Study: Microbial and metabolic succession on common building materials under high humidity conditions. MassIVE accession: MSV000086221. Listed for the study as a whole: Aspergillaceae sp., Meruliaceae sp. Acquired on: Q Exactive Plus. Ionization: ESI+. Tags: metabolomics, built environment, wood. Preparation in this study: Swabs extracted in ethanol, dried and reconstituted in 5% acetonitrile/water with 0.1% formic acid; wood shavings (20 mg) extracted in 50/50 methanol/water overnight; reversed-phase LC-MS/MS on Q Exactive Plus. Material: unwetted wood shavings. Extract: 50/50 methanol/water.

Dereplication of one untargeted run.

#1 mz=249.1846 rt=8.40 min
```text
mz[161.096]=100 C11H13O+ (C5H12O lost)
mz[118.078]=27 C9H10+•
mz[160.076]=21
mz[162.100]=9
mz[160.125]=7
mz[176.119]=5
mz[101.059]=3
mz[150.067]=2
mz[114.091]=2
mz[133.065]=2
mz[249.184]=2 precursor
mz[133.101]=2
mz[203.081]=1
mz[231.040]=1
mz[95.085]=1
```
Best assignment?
The ion is C16H25O2+. Possibly formed in the source.

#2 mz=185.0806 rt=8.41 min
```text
mz[153.054]=100 C8H9O3+ (CH4O lost)
mz[185.081]=36 precursor
mz[170.057]=34 C8H10O4+•
mz[125.060]=30 C7H9O2+ (C2H4O2 lost)
mz[154.062]=24 C8H10O3+•
mz[96.052]=4
mz[124.047]=3
mz[95.049]=3
mz[84.960]=3
mz[110.036]=3
mz[123.044]=2 C7H7O2+ (C2H6O2 lost)
mz[139.039]=2 C7H7O3+ (C2H6O lost)
mz[155.068]=2
mz[171.061]=2
mz[169.049]=2
mz[155.034]=2 C7H7O4+ (C2H6 lost)
mz[126.063]=2
mz[99.969]=1
```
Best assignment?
[M+H]+ of 3,4,5-Trimethoxyphenol (C9H12O4); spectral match. COc1cc(O)cc(OC)c1OC. Compound class: Benzenoids > Phenols.

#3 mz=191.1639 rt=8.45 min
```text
mz[59.049]=100 C3H7O+
mz[130.065]=35
mz[105.963]=25
mz[59.941]=18
mz[101.060]=17 C5H9O2+ (C5H14O lost)
mz[57.070]=16 C4H9+
mz[149.953]=9
mz[73.065]=9 C4H9O+
mz[162.054]=6
mz[149.024]=5
mz[56.907]=5
mz[104.913]=5
mz[56.082]=5
mz[107.028]=4
mz[174.055]=4
mz[103.875]=4
mz[121.836]=4
mz[100.081]=3
```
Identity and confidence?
Likely formula C10H22O3 ([M+H]+, ion C10H23O3+). Class: Organooxygen compounds.
Structure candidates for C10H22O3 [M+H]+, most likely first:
1-(1-butoxypropan-2-yloxy)propan-2-ol, CCCCOCC(C)OCC(C)O, p=11%
3-(3-butoxypropoxy)propan-1-ol, CCCCOCCCOCCCO (in silico), p=9%
none of these, p=80%

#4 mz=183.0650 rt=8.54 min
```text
mz[95.049]=100 C6H7O+ (C3H4O3 lost)
mz[123.044]=66 C7H7O2+ (C2H4O2 lost)
mz[113.963]=40
mz[155.070]=38 C8H11O3+ (CO lost)
mz[140.047]=30 C7H8O3+•
mz[77.038]=20 C6H5+
mz[97.969]=19
mz[141.958]=15
mz[183.065]=9 precursor
mz[72.937]=4
mz[96.052]=4
mz[124.047]=4
mz[56.942]=3
mz[156.073]=2
mz[67.054]=2
mz[127.979]=2
mz[98.984]=2
mz[141.050]=1
```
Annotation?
Likely formula C9H10O4 ([M+H]+, ion C9H11O4+).
Structure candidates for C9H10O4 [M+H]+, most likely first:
Syringaldehyde, COc1cc(C=O)cc(OC)c1O, p=38%
none of these, p=62%

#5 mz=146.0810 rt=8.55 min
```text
mz[146.081]=100 precursor
mz[100.076]=92 C5H10NO+ (CH2O2 lost)
mz[105.954]=20
mz[82.065]=14 C5H8N+ (CH2O2 + H2O lost)
mz[103.955]=12
mz[104.009]=8
mz[119.085]=7
mz[124.015]=7
mz[123.964]=6
mz[86.060]=6 C4H8NO+ (C2H4O2 lost)
mz[122.019]=6
mz[128.070]=5 C6H10NO2+ (H2O lost)
mz[73.065]=4 C4H9O+ (C2H3NO2 lost)
mz[101.079]=4
mz[105.069]=2
mz[121.966]=2
mz[128.950]=2
mz[75.026]=1
```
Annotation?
Likely formula C6H11NO3 ([M+H]+, ion C6H12NO3+). Class: Carboxylic acids and derivatives.
Structure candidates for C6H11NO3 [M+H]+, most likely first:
CN1CC(O)CC1C(=O)O, p=6%
O=C(O)C1CCC(O)CN1, p=6%
O=C(O)C1CC(O)CCN1, p=3%
none of these, p=85%

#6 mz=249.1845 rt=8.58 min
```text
mz[161.096]=100 C11H13O+ (C5H12O lost)
mz[118.078]=24 C9H10+•
mz[160.075]=22
mz[159.080]=10
mz[187.075]=7
mz[160.125]=6
mz[176.119]=6
mz[204.078]=5
mz[162.100]=5
mz[212.071]=5
mz[131.086]=4 C10H11+
mz[133.065]=4
mz[133.101]=4
mz[147.117]=2
mz[150.067]=2
mz[230.080]=2
mz[189.092]=2
mz[171.080]=2
```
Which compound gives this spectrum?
The ion is C16H25O2+. Possibly formed in the source.

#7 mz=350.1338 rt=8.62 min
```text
mz[160.075]=100 C10H10NO+
mz[333.107]=29 C16H17N2O6+ (NH3 lost)
mz[153.054]=25 C8H9O3+
mz[297.086]=18 C16H13N2O4+ (2 H2O + NH3 lost)
mz[315.097]=17 C16H15N2O5+ (H2O + NH3 lost)
mz[125.060]=17 C7H9O2+
mz[271.107]=9 C15H15N2O3+ (CH5NO3 lost)
mz[93.033]=5 C6H5O+
mz[161.079]=4
mz[111.044]=4
mz[154.058]=3
mz[334.111]=2
mz[65.038]=2
mz[255.076]=2
mz[126.063]=2
mz[298.090]=2
mz[279.076]=2
mz[253.097]=2
```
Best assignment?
Ion formula probably C16H20N3O6+.

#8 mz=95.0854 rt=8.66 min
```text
mz[95.085]=100 precursor
mz[67.054]=90 C5H7+ (C2H4 lost)
mz[77.038]=15
mz[79.021]=11
mz[65.038]=10 C5H5+ (C2H6 lost)
mz[93.070]=10
mz[71.029]=9
```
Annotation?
The ion is C7H11+. Possibly formed in the source.

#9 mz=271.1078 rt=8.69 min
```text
mz[253.097]=100 C15H13N2O2+ (H2O lost)
mz[211.075]=20 C14H11O2+ (CH4N2O lost)
mz[183.080]=15 C13H11O+ (C2H4N2O2 lost)
mz[165.070]=11 C13H9+
mz[201.066]=10 C11H9N2O2+ (C4H6O lost)
mz[254.100]=7
mz[193.064]=7 C14H9O+ (CH6N2O2 lost)
mz[160.076]=6 C10H10NO+
mz[221.060]=4
mz[119.049]=4 C8H7O+
mz[153.069]=2
mz[229.061]=2
mz[155.086]=2
mz[91.054]=2
mz[242.093]=2
mz[254.153]=2
mz[107.049]=1
mz[239.072]=1
```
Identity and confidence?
The ion is C15H15N2O3+.
Structure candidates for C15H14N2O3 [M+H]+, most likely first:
O=C(NCCc1c[nH]c2ccc(O)cc12)c1ccco1 (in silico), p=14%
Cn1c2c(c(=O)c3ccccc31)C(=O)N1CCCC21O, p=6%
none of these, p=80%

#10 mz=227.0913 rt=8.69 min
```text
mz[155.070]=100 C8H11O3+ (C3H4O2 lost)
mz[140.047]=99 C7H8O3+•
mz[95.049]=99 C6H7O+
mz[123.044]=84 C7H7O2+
mz[167.070]=64 C9H11O3+ (C2H4O2 lost)
mz[145.930]=49
mz[163.940]=42
mz[183.065]=32 C9H11O4+ (C2H4O lost)
mz[181.049]=19 C9H9O4+ (C2H6O lost)
mz[168.042]=17 C8H8O4+•
mz[77.039]=16 C6H5+
mz[181.085]=16 C10H13O3+ (CH2O2 lost)
mz[96.961]=15
mz[99.969]=13
mz[149.060]=12 C9H9O2+ (C2H6O3 lost)
mz[177.054]=12 C10H9O3+ (CH6O2 lost)
mz[143.959]=12
mz[128.951]=12
```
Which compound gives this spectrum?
Likely formula C11H14O5 ([M+H]+, ion C11H15O5+).

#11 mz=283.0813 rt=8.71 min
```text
mz[219.065]=100 C12H11O4+ (CH2O2 + H2O lost)
mz[201.054]=65 C12H9O3+ (CH6O4 lost)
mz[193.049]=57 C10H9O4+ (C3H6O3 lost)
mz[120.044]=43
mz[173.060]=22 C11H9O2+
mz[175.040]=12 C10H7O3+
mz[147.044]=8 C9H7O2+
mz[149.060]=8 C9H9O2+
mz[160.075]=7
mz[123.044]=7 C7H7O2+
mz[131.049]=6 C9H7O+
mz[176.047]=5
mz[243.113]=5
mz[103.054]=5 C8H7+
mz[177.055]=4 C10H9O3+
mz[220.068]=4
mz[265.096]=4
mz[161.060]=4
```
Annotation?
Likely formula C13H14O7 ([M+H]+, ion C13H15O7+).

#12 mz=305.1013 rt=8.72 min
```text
mz[139.039]=100 C7H7O3+
mz[137.059]=79 C8H9O2+
mz[111.116]=49
mz[69.070]=47 C5H9+
mz[138.063]=19
mz[160.076]=18
mz[147.044]=15 C9H7O2+
mz[179.071]=13 C10H11O3+
mz[286.219]=7
mz[221.081]=6 C12H13O4+ (C4H4O2 lost)
mz[171.099]=6
mz[112.120]=5
mz[123.044]=5 C7H7O2+
mz[75.026]=5
mz[181.049]=5 C9H9O4+
mz[119.049]=4
mz[207.806]=3
mz[99.044]=3
```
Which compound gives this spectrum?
Likely formula C16H16O6 ([M+H]+, ion C16H17O6+). Class: Flavonoids.
Structure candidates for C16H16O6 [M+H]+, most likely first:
Symplocosidin, COc1cc(C2Oc3cc(O)cc(O)c3CC2O)ccc1O, p=12%
4'-O-Methylcatechin, COc1ccc(C2Oc3cc(O)cc(O)c3CC2O)cc1O, p=11%
none of these, p=77%

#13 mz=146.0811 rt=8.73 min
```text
mz[146.081]=100 precursor
mz[100.076]=100 C5H10NO+ (CH2O2 lost)
mz[105.954]=20
mz[82.065]=16 C5H8N+ (CH2O2 + H2O lost)
mz[103.955]=12
mz[123.964]=9
mz[124.015]=8
mz[104.008]=7
mz[86.060]=7 C4H8NO+ (C2H4O2 lost)
mz[128.070]=6 C6H10NO2+ (H2O lost)
mz[121.966]=6
mz[122.019]=5
mz[128.950]=4
mz[101.079]=4
mz[64.927]=3
mz[73.065]=3
mz[62.929]=2
mz[97.065]=2
```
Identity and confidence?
Likely formula C6H11NO3 ([M+H]+, ion C6H12NO3+). Class: Carboxylic acids and derivatives.
Structure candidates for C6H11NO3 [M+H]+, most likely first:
CN1CC(O)CC1C(=O)O, p=6%
O=C(O)C1CCC(O)CN1, p=6%
O=C(O)C1CC(O)CCN1, p=3%
none of these, p=85%

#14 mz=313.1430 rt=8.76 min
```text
mz[91.054]=100 C7H7+
mz[149.023]=44 C8H5O3+
mz[160.076]=41
mz[151.039]=6 C8H7O3+
mz[161.079]=3
mz[168.065]=3
mz[92.057]=3
mz[281.082]=1
```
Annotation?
Benzyl butyl phthalate, CCCCOC(=O)c1ccccc1C(=O)OCc1ccccc1 or a close isomer (C19H20O4, [M+H]+). Class: Benzene and substituted derivatives.
Structure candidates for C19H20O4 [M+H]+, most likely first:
Benzyl butyl phthalate, CCCCOC(=O)c1ccccc1C(=O)OCc1ccccc1, p=46%
none of these, p=54%

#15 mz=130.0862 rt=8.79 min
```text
mz[84.081]=100 C5H10N+ (CH2O2 lost)
mz[130.086]=59 precursor
mz[81.879]=21
mz[125.870]=12
mz[87.950]=9
mz[113.963]=7
mz[79.078]=7
mz[85.084]=4
mz[77.067]=4
mz[115.155]=4
mz[92.961]=3
mz[92.097]=3
mz[73.886]=2
mz[112.047]=2
mz[118.035]=2
```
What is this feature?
Likely formula C6H11NO2 ([M+H]+, ion C6H12NO2+). Class: Carboxylic acids and derivatives.

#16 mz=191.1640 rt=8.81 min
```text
mz[59.049]=100 C3H7O+
mz[105.963]=27
mz[57.070]=17 C4H9+
mz[101.060]=16 C5H9O2+ (C5H14O lost)
mz[73.065]=16 C4H9O+
mz[149.952]=11
mz[149.023]=9
mz[162.055]=5
mz[174.055]=4
mz[150.026]=4
mz[125.964]=3
mz[95.085]=2
mz[119.049]=2
mz[60.053]=2
mz[145.101]=2
mz[149.931]=2
mz[110.009]=2
mz[173.096]=2
```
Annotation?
Likely formula C10H22O3 ([M+H]+, ion C10H23O3+). Class: Organooxygen compounds.
Structure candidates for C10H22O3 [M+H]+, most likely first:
1-(1-butoxypropan-2-yloxy)propan-2-ol, CCCCOCC(C)OCC(C)O, p=20%
2-(2-butoxypropoxy)propan-1-ol, CCCCOC(C)COC(C)CO, p=4%
none of these, p=76%

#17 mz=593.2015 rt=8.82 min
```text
mz[137.060]=100 C8H9O2+
mz[303.050]=44 C15H11O7+
mz[123.044]=18 C7H7O2+
mz[287.055]=17 C15H11O6+
mz[139.039]=8 C7H7O3+
mz[137.023]=6 C7H5O3+
mz[160.075]=6
mz[163.039]=6 C9H7O3+
mz[147.044]=6 C9H7O2+
mz[165.055]=5 C9H9O3+
mz[138.063]=3
mz[287.088]=3
mz[197.081]=3
mz[247.060]=3
mz[304.053]=3
mz[299.091]=2
mz[167.071]=2
mz[153.054]=2
```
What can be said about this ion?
The ion is C32H33O11+.

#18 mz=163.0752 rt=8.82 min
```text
mz[105.070]=100 C8H9+ (C2H2O2 lost)
mz[122.096]=34
mz[131.049]=23 C9H7O+ (CH4O lost)
mz[105.033]=20 C7H5O+ (C3H6O lost)
mz[163.075]=16 precursor
mz[89.060]=11
mz[57.070]=9
mz[103.054]=6 C8H7+ (C2H4O2 lost)
mz[55.054]=5 C4H7+
mz[134.060]=4
mz[121.065]=2
mz[84.960]=2
mz[145.065]=1
mz[117.070]=1
mz[122.962]=1
mz[73.028]=1
mz[134.040]=1
mz[79.054]=1
```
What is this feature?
The ion is C10H11O2+. Possibly formed in the source.

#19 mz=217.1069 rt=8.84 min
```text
mz[155.070]=100 C8H11O3+ (C2H6O2 lost)
mz[173.081]=81 C8H13O4+ (C2H4O lost)
mz[217.106]=60 precursor
mz[111.044]=57 C6H7O2+
mz[83.049]=22 C5H7O+
mz[69.070]=17 C5H9+
mz[101.060]=10 C5H9O2+
mz[156.074]=7
mz[111.117]=6 C8H15+
mz[199.097]=6 C10H15O4+ (H2O lost)
mz[55.054]=4
mz[175.087]=4
mz[174.084]=3
mz[89.060]=3
mz[131.085]=3
mz[129.070]=2
mz[112.047]=2
mz[157.101]=2
```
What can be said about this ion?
The ion is C10H17O5+.

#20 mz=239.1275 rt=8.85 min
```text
mz[105.033]=100 C7H5O+
mz[163.075]=81 C10H11O2+ (C3H8O2 lost)
mz[59.049]=30 C3H7O+
mz[91.054]=8 C7H7+
mz[119.086]=7 C9H11+
mz[223.059]=6
mz[103.075]=6 C5H11O2+
mz[89.059]=5 C4H9O2+
mz[133.084]=4
mz[109.101]=4 C8H13+
mz[203.178]=4
mz[220.105]=4
mz[161.059]=4
mz[140.047]=4
mz[235.732]=4
mz[107.085]=4
mz[70.065]=4
mz[95.086]=3
```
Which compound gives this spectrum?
Likely formula C13H18O4 ([M+H]+, ion C13H19O4+).
Structure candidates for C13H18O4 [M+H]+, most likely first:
2-[2-(2-methoxyethoxy)ethoxy]-1-phenylethanone, COCCOCCOCC(=O)c1ccccc1, p=14%
1-(2-hydroxypropoxy)propan-2-yl benzoate, CC(O)COCC(C)OC(=O)c1ccccc1, p=9%
none of these, p=77%

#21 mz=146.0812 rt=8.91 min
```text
mz[146.081]=100 precursor
mz[100.076]=92 C5H10NO+ (CH2O2 lost)
mz[105.954]=24
mz[103.955]=16
mz[82.065]=16 C5H8N+ (CH2O2 + H2O lost)
mz[123.964]=9
mz[122.019]=8
mz[104.008]=7
mz[124.015]=6
mz[86.060]=5 C4H8NO+ (C2H4O2 lost)
mz[101.079]=5
mz[121.966]=4
mz[73.064]=4 C4H9O+ (C2H3NO2 lost)
mz[128.071]=3
mz[64.927]=2
mz[128.950]=1
mz[62.929]=1
mz[131.961]=1
```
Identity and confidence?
Likely formula C6H11NO3 ([M+H]+, ion C6H12NO3+). Class: Carboxylic acids and derivatives.
Structure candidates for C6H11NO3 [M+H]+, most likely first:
CN1CC(O)CC1C(=O)O, p=6%
O=C(O)C1CCC(O)CN1, p=6%
O=C(O)C1CC(O)CCN1, p=3%
none of these, p=85%

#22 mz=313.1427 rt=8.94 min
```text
mz[91.054]=100 C7H7+
mz[149.023]=50 C8H5O3+
mz[160.075]=22
mz[151.039]=11 C8H7O3+
mz[137.023]=3
mz[150.026]=2
mz[233.205]=2
mz[92.057]=2
mz[91.899]=1
mz[94.970]=1
mz[67.084]=1
```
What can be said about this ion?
Benzyl butyl phthalate, CCCCOC(=O)c1ccccc1C(=O)OCc1ccccc1 or a close isomer (C19H20O4, [M+H]+). Class: Benzene and substituted derivatives.
Structure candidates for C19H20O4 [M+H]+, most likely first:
Benzyl butyl phthalate, CCCCOC(=O)c1ccccc1C(=O)OCc1ccccc1, p=47%
none of these, p=53%

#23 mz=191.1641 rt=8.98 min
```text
mz[59.049]=100 C3H7O+
mz[105.963]=26
mz[101.060]=21 C5H9O2+ (C5H14O lost)
mz[57.070]=21 C4H9+
mz[149.023]=14
mz[73.065]=14 C4H9O+
mz[149.953]=14
mz[150.027]=7
mz[131.049]=6
mz[174.055]=5
mz[125.964]=3
mz[110.008]=2
mz[146.059]=2
mz[149.931]=2
mz[119.049]=2
mz[108.904]=2
mz[60.053]=2
mz[162.055]=2
```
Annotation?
Likely formula C10H22O3 ([M+H]+, ion C10H23O3+). Class: Organooxygen compounds.
Structure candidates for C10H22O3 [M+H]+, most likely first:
1-(1-butoxypropan-2-yloxy)propan-2-ol, CCCCOCC(C)OCC(C)O, p=20%
2-(2-butoxypropoxy)propan-1-ol, CCCCOC(C)COC(C)CO, p=4%
none of these, p=76%

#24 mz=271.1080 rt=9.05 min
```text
mz[253.097]=100 C15H13N2O2+ (H2O lost)
mz[211.075]=14 C14H11O2+ (CH4N2O lost)
mz[160.075]=11 C10H10NO+
mz[183.080]=11 C13H11O+ (C2H4N2O2 lost)
mz[165.070]=6 C13H9+
mz[254.100]=6
mz[201.066]=6 C11H9N2O2+ (C4H6O lost)
mz[257.058]=5
mz[249.244]=5
mz[249.223]=4
mz[261.128]=4
mz[257.082]=4
mz[261.105]=4
mz[193.064]=3
mz[238.156]=3
mz[241.761]=3
mz[221.061]=3
mz[121.065]=3
```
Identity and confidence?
The ion is C15H15N2O3+.
Structure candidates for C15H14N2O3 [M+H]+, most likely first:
O=C(NCCc1c[nH]c2ccc(O)cc12)c1ccco1 (in silico), p=14%
Cn1c2c(c(=O)c3ccccc31)C(=O)N1CCCC21O, p=6%
none of these, p=80%

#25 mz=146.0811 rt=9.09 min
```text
mz[100.075]=100 C5H10NO+ (CH2O2 lost)
mz[146.081]=96 precursor
mz[105.954]=28
mz[103.955]=18
mz[82.065]=16 C5H8N+ (CH2O2 + H2O lost)
mz[123.964]=11
mz[128.070]=8 C6H10NO2+ (H2O lost)
mz[121.966]=7
mz[124.014]=7
mz[104.008]=6
mz[86.060]=5 C4H8NO+ (C2H4O2 lost)
mz[122.019]=5
mz[64.927]=4
mz[101.078]=2
mz[106.004]=2
mz[62.929]=2
mz[133.960]=2
mz[119.085]=2
```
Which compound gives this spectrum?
Likely formula C6H11NO3 ([M+H]+, ion C6H12NO3+). Class: Carboxylic acids and derivatives.
Structure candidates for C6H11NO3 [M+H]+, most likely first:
CN1CC(O)CC1C(=O)O, p=6%
O=C(O)C1CCC(O)CN1, p=6%
O=C(O)C1CC(O)CCN1, p=3%
none of these, p=85%

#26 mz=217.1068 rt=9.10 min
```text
mz[155.070]=100 C8H11O3+ (C2H6O2 lost)
mz[173.081]=74 C8H13O4+ (C2H4O lost)
mz[217.106]=62 precursor
mz[111.044]=50 C6H7O2+
mz[83.049]=20 C5H7O+
mz[69.070]=15 C5H9+
mz[101.059]=10 C5H9O2+
mz[199.096]=7 C10H15O4+ (H2O lost)
mz[111.116]=7 C8H15+
mz[129.070]=5
mz[156.073]=4
mz[89.059]=4 C4H9O2+
mz[95.085]=3
mz[151.039]=3
mz[85.064]=3
mz[55.054]=2
mz[81.070]=2
mz[83.085]=2
```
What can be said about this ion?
The ion is C10H17O5+.

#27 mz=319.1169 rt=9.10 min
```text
mz[137.060]=100 C8H9O2+
mz[177.054]=49 C10H9O3+
mz[151.039]=43 C8H7O3+
mz[165.055]=27 C9H9O3+
mz[149.059]=24 C9H9O2+
mz[229.086]=18 C14H13O3+ (C3H6O3 lost)
mz[153.054]=17 C8H9O3+
mz[139.039]=16 C7H7O3+
mz[225.054]=9 C14H9O3+ (C3H10O3 lost)
mz[157.049]=7 C7H9O4+
mz[241.086]=7 C15H13O3+ (C2H6O3 lost)
mz[197.059]=5 C13H9O2+
mz[257.079]=5 C15H13O4+ (C2H6O2 lost)
mz[269.081]=5 C16H13O4+ (CH6O2 lost)
mz[160.075]=5
mz[253.872]=4
mz[151.075]=4 C9H11O2+
```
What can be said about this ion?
Likely formula C17H18O6 ([M+H]+, ion C17H19O6+).
Structure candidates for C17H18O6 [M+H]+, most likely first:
Erone, COc1cc(C(=O)C(CO)Oc2ccccc2OC)ccc1O, p=8%
COc1cc(C(=O)C(CO)c2ccc(O)c(OC)c2)ccc1O, p=3%
none of these, p=89%

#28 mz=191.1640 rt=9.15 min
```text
mz[59.049]=100 C3H7O+
mz[105.963]=22
mz[101.060]=16 C5H9O2+ (C5H14O lost)
mz[149.023]=14
mz[57.070]=14 C4H9+
mz[73.065]=12 C4H9O+
mz[149.952]=9
mz[150.027]=5
mz[105.954]=4
mz[174.055]=4
mz[160.039]=2
mz[146.060]=2
mz[108.904]=2
mz[109.101]=2
mz[110.009]=2
mz[149.931]=2
mz[131.049]=2
mz[162.055]=2
```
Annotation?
Likely formula C10H22O3 ([M+H]+, ion C10H23O3+). Class: Organooxygen compounds.
Structure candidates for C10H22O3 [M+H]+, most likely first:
1-(1-butoxypropan-2-yloxy)propan-2-ol, CCCCOCC(C)OCC(C)O, p=20%
2-(2-butoxypropoxy)propan-1-ol, CCCCOC(C)COC(C)CO, p=4%
none of these, p=76%

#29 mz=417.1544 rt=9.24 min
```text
mz[167.070]=100 C9H11O3+
mz[181.049]=25 C9H9O4+
mz[173.060]=24 C11H9O2+
mz[187.087]=8
mz[188.089]=8
mz[233.080]=7 C13H13O4+
mz[205.086]=5 C12H13O3+
mz[137.059]=4 C8H9O2+
mz[402.324]=4
mz[195.064]=3
```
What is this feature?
The ion is C22H25O8+.
Structure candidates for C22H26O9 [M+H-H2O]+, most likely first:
Ciwujiatone, COc1cc(C(=O)C2COC(c3cc(OC)c(O)c(OC)c3)C2CO)cc(OC)c1O, p=34%
none of these, p=66%
